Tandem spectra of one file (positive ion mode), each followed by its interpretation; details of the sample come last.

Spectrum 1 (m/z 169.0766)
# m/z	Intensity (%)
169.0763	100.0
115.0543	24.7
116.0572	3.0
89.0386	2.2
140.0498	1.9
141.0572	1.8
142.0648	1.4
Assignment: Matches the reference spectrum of Norharman. Formula C11H8N2, ion [M+H]+, structure c12ccncc1[nH]c1ccccc12. Regioisomers cannot be ruled out by MS2. It comes off at 7.6 min.
Peak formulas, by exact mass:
169.0763 = C11H9N2+ precursor
142.0648 = C10H8N+ (loss of HCN)
140.0498 = C10H6N+ (loss of CH3N)
115.0543 = C9H7+ (loss of C2H2N2)
89.0386 = C7H5+ (loss of C4H4N2)

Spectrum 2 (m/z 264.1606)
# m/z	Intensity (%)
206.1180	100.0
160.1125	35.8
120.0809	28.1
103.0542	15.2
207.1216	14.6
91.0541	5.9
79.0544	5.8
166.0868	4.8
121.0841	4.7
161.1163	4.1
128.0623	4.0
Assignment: Likely formula C15H21NO3 ([M+H]+, ion C15H22NO3+). Class: Carboxylic acids and derivatives. It comes off at 7.6 min.
Chance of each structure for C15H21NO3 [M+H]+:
CC(=O)CC(C)(C)NC(Cc1ccccc1)C(=O)O (in silico), p=0.11
something else, p=0.89
Peak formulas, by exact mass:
206.1180 = C12H16NO2+ (loss of C3H6O)
166.0868 = C9H12NO2+ (loss of C6H10O)
160.1125 = C11H14N+ (loss of C4H8O3)
120.0809 = C8H10N+ (loss of C7H12O3)
103.0542 = C8H7+ (loss of C7H15NO3)
91.0541 = C7H7+ (loss of C8H15NO3)
79.0544 = C6H7+ (loss of C9H15NO3)

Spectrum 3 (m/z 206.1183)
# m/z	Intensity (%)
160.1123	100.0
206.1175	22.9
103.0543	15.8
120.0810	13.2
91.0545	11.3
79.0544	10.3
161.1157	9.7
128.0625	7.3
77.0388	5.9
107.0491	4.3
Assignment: Composition C12H16NO2+; not identified further. Class: Carboxylic acids and derivatives. It comes off at 7.6 min.
Peak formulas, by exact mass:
206.1175 = C12H16NO2+ precursor
160.1123 = C11H14N+ (loss of CH2O2)
120.0810 = C8H10N+ (loss of C4H6O2)
107.0491 = C7H7O+ (loss of C5H9NO)
103.0543 = C8H7+ (loss of C4H9NO2)
91.0545 = C7H7+ (loss of C5H9NO2)
79.0544 = C6H7+ (loss of C6H9NO2)
77.0388 = C6H5+ (loss of C6H11NO2)

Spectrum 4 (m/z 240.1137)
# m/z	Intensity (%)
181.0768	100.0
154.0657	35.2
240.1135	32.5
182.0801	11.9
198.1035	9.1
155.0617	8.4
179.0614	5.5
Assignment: Likely formula C14H13N3O ([M+H]+, ion C14H14N3O+). It comes off at 7.7 min.
Chance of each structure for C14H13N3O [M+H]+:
CC(=O)NCc1nccc2c1[nH]c1ccccc12 (in silico), p=0.17
N-[3-(5-cyano-1H-indol-3-yl)prop-2-enyl]acetamide, CC(=O)NCC=Cc1c[nH]c2ccc(C#N)cc12, p=0.04
something else, p=0.79
Peak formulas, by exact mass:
240.1135 = C14H14N3O+ precursor
198.1035 = C12H12N3+ (loss of C2H2O)
181.0768 = C12H9N2+ (loss of C2H5NO)
179.0614 = C12H7N2+ (loss of C2H7NO)
155.0617 = C10H7N2+ (loss of C4H7NO)
154.0657 = C11H8N+ (loss of C3H6N2O)

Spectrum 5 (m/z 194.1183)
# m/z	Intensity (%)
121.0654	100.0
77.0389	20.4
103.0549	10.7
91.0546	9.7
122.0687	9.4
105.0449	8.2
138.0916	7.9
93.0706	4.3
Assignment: Composition C11H16NO2+; not identified further. Class: Phenols. It comes off at 7.7 min.
Peak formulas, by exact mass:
138.0916 = C8H12NO+ (loss of C3H4O)
121.0654 = C8H9O+ (loss of C3H7NO)
103.0549 = C8H7+ (loss of C3H9NO2)
93.0706 = C7H9+ (loss of C4H7NO2)
91.0546 = C7H7+ (loss of C4H9NO2)
77.0389 = C6H5+ (loss of C5H11NO2)

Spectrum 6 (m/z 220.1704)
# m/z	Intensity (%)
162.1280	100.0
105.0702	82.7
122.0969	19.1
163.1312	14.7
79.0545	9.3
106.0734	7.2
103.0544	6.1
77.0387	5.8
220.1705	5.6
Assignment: Likely formula C14H21NO ([M+H]+, ion C14H22NO+). Class: Benzene and substituted derivatives. It comes off at 7.7 min.
Chance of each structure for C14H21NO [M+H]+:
CC(=O)CC(C)(C)NCCc1ccccc1 (in silico), p=0.22
something else, p=0.78
Peak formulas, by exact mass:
220.1705 = C14H22NO+ precursor
162.1280 = C11H16N+ (loss of C3H6O)
122.0969 = C8H12N+ (loss of C6H10O)
105.0702 = C8H9+ (loss of C6H13NO)
103.0544 = C8H7+ (loss of C6H15NO)
79.0545 = C6H7+ (loss of C8H15NO)
77.0387 = C6H5+ (loss of C8H17NO)

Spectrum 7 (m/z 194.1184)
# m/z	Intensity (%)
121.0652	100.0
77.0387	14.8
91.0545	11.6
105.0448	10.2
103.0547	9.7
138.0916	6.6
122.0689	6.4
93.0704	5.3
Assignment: Composition C11H16NO2+; not identified further. It comes off at 7.7 min.
Peak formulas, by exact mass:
138.0916 = C8H12NO+ (loss of C3H4O)
121.0652 = C8H9O+ (loss of C3H7NO)
103.0547 = C8H7+ (loss of C3H9NO2)
93.0704 = C7H9+ (loss of C4H7NO2)
91.0545 = C7H7+ (loss of C4H9NO2)
77.0387 = C6H5+ (loss of C5H11NO2)

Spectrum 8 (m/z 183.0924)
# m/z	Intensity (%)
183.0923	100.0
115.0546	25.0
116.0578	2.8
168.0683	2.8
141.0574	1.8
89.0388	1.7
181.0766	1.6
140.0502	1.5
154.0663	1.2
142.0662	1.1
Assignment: C12H10N2, seen as [M+H]+. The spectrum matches Harman, Cc1nccc2c1[nH]c1ccccc12 (MSI level 2). It comes off at 8.0 min.
Peak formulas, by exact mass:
183.0923 = C12H11N2+ precursor
168.0683 = C11H8N2+•
154.0663 = C11H8N+ (loss of CH3N)
142.0662 = C10H8N+ (loss of C2H3N)
140.0502 = C10H6N+ (loss of C2H5N)
115.0546 = C9H7+ (loss of C3H4N2)
89.0388 = C7H5+ (loss of C5H6N2)

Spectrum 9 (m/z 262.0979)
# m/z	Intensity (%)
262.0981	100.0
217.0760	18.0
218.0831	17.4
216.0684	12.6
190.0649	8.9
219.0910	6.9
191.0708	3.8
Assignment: Likely formula C16H11N3O ([M+H]+, ion C16H12N3O+). It comes off at 8.2 min.
Chance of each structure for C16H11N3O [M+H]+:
10H-indolo[3,2-b]quinoline-11-carboxamide, NC(=O)c1c2ccccc2nc2c1[nH]c1ccccc12, p=0.25
something else, p=0.75
Peak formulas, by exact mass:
262.0981 = C16H12N3O+ precursor
219.0910 = C15H11N2+ (loss of HNCO)
218.0831 = C15H10N2+•
217.0760 = C15H9N2+ (loss of CH3NO)
216.0684 = C15H8N2+•
190.0649 = C14H8N+ (loss of C2H4N2O)

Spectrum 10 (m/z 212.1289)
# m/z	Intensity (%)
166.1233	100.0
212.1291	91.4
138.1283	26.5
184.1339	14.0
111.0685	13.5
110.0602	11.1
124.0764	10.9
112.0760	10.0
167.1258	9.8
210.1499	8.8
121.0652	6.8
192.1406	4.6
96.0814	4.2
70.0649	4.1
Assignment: Likely formula C11H17NO3 ([M+H]+, ion C11H18NO3+). Class: Carboxylic acids and derivatives. It comes off at 8.3 min.
Peak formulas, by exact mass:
212.1291 = C11H18NO3+ precursor
184.1339 = C10H18NO2+ (loss of CO)
166.1233 = C10H16NO+ (loss of CH2O2)
138.1283 = C9H16N+ (loss of C2H2O3)
124.0764 = C7H10NO+ (loss of C4H8O2)
121.0652 = C8H9O+ (loss of C3H9NO2)
112.0760 = C6H10NO+ (loss of C5H8O2)
110.0602 = C6H8NO+ (loss of C5H10O2)
96.0814 = C6H10N+ (loss of C5H8O3)
70.0649 = C4H8N+ (loss of C7H10O3)

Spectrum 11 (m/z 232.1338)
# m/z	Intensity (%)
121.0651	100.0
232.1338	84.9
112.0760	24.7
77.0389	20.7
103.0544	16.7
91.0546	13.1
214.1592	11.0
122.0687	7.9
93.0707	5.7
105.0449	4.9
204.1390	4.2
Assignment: Composition C14H18NO2+; not identified further. It comes off at 8.7 min.
Peak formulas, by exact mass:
232.1338 = C14H18NO2+ precursor
204.1390 = C13H18NO+ (loss of CO)
121.0651 = C8H9O+ (loss of C6H9NO)
112.0760 = C6H10NO+ (loss of C8H8O)
103.0544 = C8H7+ (loss of C6H11NO2)
93.0707 = C7H9+ (loss of C7H9NO2)
91.0546 = C7H7+ (loss of C7H11NO2)
77.0389 = C6H5+ (loss of C8H13NO2)

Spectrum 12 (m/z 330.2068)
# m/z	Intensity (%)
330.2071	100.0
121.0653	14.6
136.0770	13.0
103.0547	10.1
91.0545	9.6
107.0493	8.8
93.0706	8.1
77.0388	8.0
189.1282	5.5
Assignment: Composition C20H28NO3+; not identified further. It comes off at 9.1 min.
Peak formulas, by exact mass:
330.2071 = C20H28NO3+ precursor
189.1282 = C13H17O+ (loss of C7H11NO2)
136.0770 = C8H10NO+ (loss of C12H18O2)
121.0653 = C8H9O+
107.0493 = C7H7O+
103.0547 = C8H7+
93.0706 = C7H9+
91.0545 = C7H7+
77.0388 = C6H5+

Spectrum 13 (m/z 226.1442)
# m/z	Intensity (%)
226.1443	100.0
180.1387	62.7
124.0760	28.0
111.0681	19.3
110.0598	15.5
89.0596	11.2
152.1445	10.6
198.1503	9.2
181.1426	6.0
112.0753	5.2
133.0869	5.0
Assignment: Likely formula C12H19NO3 ([M+H]+, ion C12H20NO3+). Class: Carboxylic acids and derivatives. It comes off at 9.3 min.
Peak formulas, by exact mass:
226.1443 = C12H20NO3+ precursor
198.1503 = C11H20NO2+ (loss of CO)
180.1387 = C11H18NO+ (loss of CH2O2)
152.1445 = C10H18N+ (loss of C2H2O3)
124.0760 = C7H10NO+ (loss of C5H10O2)
112.0753 = C6H10NO+ (loss of C6H10O2)
110.0598 = C6H8NO+ (loss of C6H12O2)

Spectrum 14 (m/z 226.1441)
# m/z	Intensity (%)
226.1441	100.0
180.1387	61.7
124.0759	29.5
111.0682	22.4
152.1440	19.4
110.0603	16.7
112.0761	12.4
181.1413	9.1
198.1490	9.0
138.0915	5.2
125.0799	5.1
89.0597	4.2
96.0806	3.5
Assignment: Likely formula C12H19NO3 ([M+H]+, ion C12H20NO3+). It comes off at 9.3 min.
Peak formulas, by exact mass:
226.1441 = C12H20NO3+ precursor
198.1490 = C11H20NO2+ (loss of CO)
180.1387 = C11H18NO+ (loss of CH2O2)
152.1440 = C10H18N+ (loss of C2H2O3)
138.0915 = C8H12NO+ (loss of C4H8O2)
124.0759 = C7H10NO+ (loss of C5H10O2)
112.0761 = C6H10NO+ (loss of C6H10O2)
110.0603 = C6H8NO+ (loss of C6H12O2)
96.0806 = C6H10N+ (loss of C6H10O3)

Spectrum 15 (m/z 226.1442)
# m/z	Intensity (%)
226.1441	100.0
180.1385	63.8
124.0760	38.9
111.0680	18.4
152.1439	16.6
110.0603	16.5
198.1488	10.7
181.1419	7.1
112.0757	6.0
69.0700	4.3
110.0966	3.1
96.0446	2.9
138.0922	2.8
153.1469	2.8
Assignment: Likely formula C12H19NO3 ([M+H]+, ion C12H20NO3+). Class: Carboxylic acids and derivatives. It comes off at 9.3 min.
Peak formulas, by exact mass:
226.1441 = C12H20NO3+ precursor
198.1488 = C11H20NO2+ (loss of CO)
180.1385 = C11H18NO+ (loss of CH2O2)
152.1439 = C10H18N+ (loss of C2H2O3)
138.0922 = C8H12NO+ (loss of C4H8O2)
124.0760 = C7H10NO+ (loss of C5H10O2)
112.0757 = C6H10NO+ (loss of C6H10O2)
110.0966 = C7H12N+ (loss of C5H8O3)
110.0603 = C6H8NO+ (loss of C6H12O2)
96.0446 = C5H6NO+ (loss of C7H14O2)
69.0700 = C5H9+ (loss of C7H11NO3)

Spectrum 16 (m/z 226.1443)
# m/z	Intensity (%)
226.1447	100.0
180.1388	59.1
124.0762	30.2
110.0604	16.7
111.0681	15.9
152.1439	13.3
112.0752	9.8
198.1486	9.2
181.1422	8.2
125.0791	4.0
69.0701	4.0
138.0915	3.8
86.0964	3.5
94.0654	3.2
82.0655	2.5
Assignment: Likely formula C12H19NO3 ([M+H]+, ion C12H20NO3+). Class: Carboxylic acids and derivatives. It comes off at 9.4 min.
Peak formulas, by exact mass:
226.1447 = C12H20NO3+ precursor
198.1486 = C11H20NO2+ (loss of CO)
180.1388 = C11H18NO+ (loss of CH2O2)
152.1439 = C10H18N+ (loss of C2H2O3)
138.0915 = C8H12NO+ (loss of C4H8O2)
124.0762 = C7H10NO+ (loss of C5H10O2)
112.0752 = C6H10NO+ (loss of C6H10O2)
110.0604 = C6H8NO+ (loss of C6H12O2)
94.0654 = C6H8N+ (loss of C6H12O3)
86.0964 = C5H12N+ (loss of C7H8O3)
82.0655 = C5H8N+ (loss of C7H12O3)
69.0701 = C5H9+ (loss of C7H11NO3)

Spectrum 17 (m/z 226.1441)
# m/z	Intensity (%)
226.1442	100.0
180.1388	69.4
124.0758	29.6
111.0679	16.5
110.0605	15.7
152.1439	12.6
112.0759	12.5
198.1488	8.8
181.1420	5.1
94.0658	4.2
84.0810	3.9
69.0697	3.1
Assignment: Likely formula C12H19NO3 ([M+H]+, ion C12H20NO3+). Class: Carboxylic acids and derivatives. It comes off at 9.4 min.
Peak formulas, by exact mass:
226.1442 = C12H20NO3+ precursor
198.1488 = C11H20NO2+ (loss of CO)
180.1388 = C11H18NO+ (loss of CH2O2)
152.1439 = C10H18N+ (loss of C2H2O3)
124.0758 = C7H10NO+ (loss of C5H10O2)
112.0759 = C6H10NO+ (loss of C6H10O2)
110.0605 = C6H8NO+ (loss of C6H12O2)
94.0658 = C6H8N+ (loss of C6H12O3)
84.0810 = C5H10N+ (loss of C7H10O3)
69.0697 = C5H9+ (loss of C7H11NO3)

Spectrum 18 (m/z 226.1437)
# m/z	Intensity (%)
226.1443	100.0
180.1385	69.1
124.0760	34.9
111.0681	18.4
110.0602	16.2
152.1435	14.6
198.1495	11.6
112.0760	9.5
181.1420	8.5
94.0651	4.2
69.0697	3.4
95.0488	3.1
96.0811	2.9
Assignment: Likely formula C12H19NO3 ([M+H]+, ion C12H20NO3+). Class: Carboxylic acids and derivatives. It comes off at 9.4 min.
Peak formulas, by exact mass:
226.1443 = C12H20NO3+ precursor
198.1495 = C11H20NO2+ (loss of CO)
180.1385 = C11H18NO+ (loss of CH2O2)
152.1435 = C10H18N+ (loss of C2H2O3)
124.0760 = C7H10NO+ (loss of C5H10O2)
112.0760 = C6H10NO+ (loss of C6H10O2)
110.0602 = C6H8NO+ (loss of C6H12O2)
96.0811 = C6H10N+ (loss of C6H10O3)
95.0488 = C6H7O+ (loss of C6H13NO2)
94.0651 = C6H8N+ (loss of C6H12O3)
69.0697 = C5H9+ (loss of C7H11NO3)

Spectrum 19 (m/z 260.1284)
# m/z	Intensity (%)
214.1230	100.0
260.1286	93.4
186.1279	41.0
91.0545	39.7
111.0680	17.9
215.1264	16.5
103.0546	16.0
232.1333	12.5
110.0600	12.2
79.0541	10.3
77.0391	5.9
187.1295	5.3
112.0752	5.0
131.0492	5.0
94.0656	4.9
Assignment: Likely formula C15H17NO3 ([M+H]+, ion C15H18NO3+). It comes off at 9.5 min.
Peak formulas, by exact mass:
260.1286 = C15H18NO3+ precursor
232.1333 = C14H18NO2+ (loss of CO)
214.1230 = C14H16NO+ (loss of CH2O2)
186.1279 = C13H16N+ (loss of C2H2O3)
131.0492 = C9H7O+ (loss of C6H11NO2)
112.0752 = C6H10NO+ (loss of C9H8O2)
110.0600 = C6H8NO+ (loss of C9H10O2)
103.0546 = C8H7+ (loss of C7H11NO3)
94.0656 = C6H8N+ (loss of C9H10O3)
91.0545 = C7H7+ (loss of C8H11NO3)
79.0541 = C6H7+ (loss of C9H11NO3)
77.0391 = C6H5+ (loss of C9H13NO3)

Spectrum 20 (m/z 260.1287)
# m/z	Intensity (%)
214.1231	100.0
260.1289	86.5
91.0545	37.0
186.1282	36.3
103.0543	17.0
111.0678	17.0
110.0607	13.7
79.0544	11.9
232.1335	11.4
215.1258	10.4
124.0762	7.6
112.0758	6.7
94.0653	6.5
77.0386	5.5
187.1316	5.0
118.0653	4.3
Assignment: Likely formula C15H17NO3 ([M+H]+, ion C15H18NO3+). Class: Carboxylic acids and derivatives. It comes off at 9.5 min.
Peak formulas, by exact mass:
260.1289 = C15H18NO3+ precursor
232.1335 = C14H18NO2+ (loss of CO)
214.1231 = C14H16NO+ (loss of CH2O2)
186.1282 = C13H16N+ (loss of C2H2O3)
124.0762 = C7H10NO+ (loss of C8H8O2)
118.0653 = C8H8N+ (loss of C7H10O3)
112.0758 = C6H10NO+ (loss of C9H8O2)
110.0607 = C6H8NO+ (loss of C9H10O2)
103.0543 = C8H7+ (loss of C7H11NO3)
94.0653 = C6H8N+ (loss of C9H10O3)
91.0545 = C7H7+ (loss of C8H11NO3)
79.0544 = C6H7+ (loss of C9H11NO3)
77.0386 = C6H5+ (loss of C9H13NO3)

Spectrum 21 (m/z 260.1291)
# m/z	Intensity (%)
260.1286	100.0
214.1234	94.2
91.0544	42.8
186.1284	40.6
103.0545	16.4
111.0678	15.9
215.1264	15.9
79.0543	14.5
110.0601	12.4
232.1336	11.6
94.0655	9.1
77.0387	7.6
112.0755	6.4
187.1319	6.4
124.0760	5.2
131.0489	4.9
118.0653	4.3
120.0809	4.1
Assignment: Likely formula C15H17NO3 ([M+H]+, ion C15H18NO3+). Class: Carboxylic acids and derivatives. It comes off at 9.6 min.
Peak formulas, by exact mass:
260.1286 = C15H18NO3+ precursor
232.1336 = C14H18NO2+ (loss of CO)
214.1234 = C14H16NO+ (loss of CH2O2)
186.1284 = C13H16N+ (loss of C2H2O3)
131.0489 = C9H7O+ (loss of C6H11NO2)
124.0760 = C7H10NO+ (loss of C8H8O2)
120.0809 = C8H10N+ (loss of C7H8O3)
118.0653 = C8H8N+ (loss of C7H10O3)
112.0755 = C6H10NO+ (loss of C9H8O2)
110.0601 = C6H8NO+ (loss of C9H10O2)
103.0545 = C8H7+ (loss of C7H11NO3)
94.0655 = C6H8N+ (loss of C9H10O3)
91.0544 = C7H7+ (loss of C8H11NO3)
79.0543 = C6H7+ (loss of C9H11NO3)
77.0387 = C6H5+ (loss of C9H13NO3)

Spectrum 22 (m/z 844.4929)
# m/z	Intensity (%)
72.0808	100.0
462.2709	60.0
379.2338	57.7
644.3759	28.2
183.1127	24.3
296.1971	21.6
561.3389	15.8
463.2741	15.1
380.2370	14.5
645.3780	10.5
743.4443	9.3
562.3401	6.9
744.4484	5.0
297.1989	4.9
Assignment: Not annotated. It comes off at 9.9 min.

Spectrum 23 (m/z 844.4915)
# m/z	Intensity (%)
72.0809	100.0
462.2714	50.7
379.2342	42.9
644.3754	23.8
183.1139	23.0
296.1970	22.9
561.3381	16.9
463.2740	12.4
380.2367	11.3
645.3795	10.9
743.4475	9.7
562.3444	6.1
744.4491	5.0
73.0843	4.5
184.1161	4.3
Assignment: Not annotated. It comes off at 9.9 min.

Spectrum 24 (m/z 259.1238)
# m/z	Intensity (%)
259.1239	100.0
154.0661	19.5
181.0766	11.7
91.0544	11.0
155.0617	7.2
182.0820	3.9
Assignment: Likely formula C18H14N2 ([M+H]+, ion C18H15N2+). It comes off at 10.1 min.
Chance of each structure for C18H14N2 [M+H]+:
1-benzyl-9H-pyrido[3,4-b]indole, c1ccc(Cc2nccc3c2[nH]c2ccccc23)cc1, p=0.25
Marinoquinoline C, c1ccc(Cc2nc3ccccc3c3cc[nH]c23)cc1, p=0.08
something else, p=0.67
Peak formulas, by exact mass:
259.1239 = C18H15N2+ precursor
181.0766 = C12H9N2+ (loss of C6H6)
155.0617 = C10H7N2+ (loss of C8H8)
154.0661 = C11H8N+ (loss of C7H7N)
91.0544 = C7H7+ (loss of C11H8N2)

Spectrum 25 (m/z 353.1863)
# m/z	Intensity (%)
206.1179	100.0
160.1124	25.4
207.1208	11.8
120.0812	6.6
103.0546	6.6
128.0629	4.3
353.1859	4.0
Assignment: Likely formula C21H24N2O3 ([M+H]+, ion C21H25N2O3+). Class: Carboxylic acids and derivatives. It comes off at 10.5 min.
Chance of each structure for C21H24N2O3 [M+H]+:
NC(Cc1ccccc1)C(=O)N1CCC(C(=O)O)(c2ccccc2)CC1 (in silico), p=0.14
CC1(C)NC(Cc2ccccc2)C(=O)N1C(Cc1ccccc1)C(=O)O, p=0.04
something else, p=0.82
Peak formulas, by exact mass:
353.1859 = C21H25N2O3+ precursor
206.1179 = C12H16NO2+ (loss of C9H9NO)
160.1124 = C11H14N+ (loss of C10H11NO3)
120.0812 = C8H10N+
103.0546 = C8H7+

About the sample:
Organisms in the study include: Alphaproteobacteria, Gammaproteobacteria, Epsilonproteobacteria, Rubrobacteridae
Instrument: maXis
Preparation in this study: Cultures (100 mL, mostly ASW/HD 1:10) grown 3-5 days; biomass extracted with acetone, reconstituted in acetonitrile; UPLC C18 column, positive ESI, Bruker maXis HD QToF, data-dependent MS/MS.
Material: bacterial cells
Extract: acetone extract of biomass
Method: C18 reversed phase, positive ESI, maXis QToF
Data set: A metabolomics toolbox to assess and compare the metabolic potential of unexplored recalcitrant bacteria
Tags: recalcitrant bacteria, marine bacteria, soil bacteria, novel bacteria species
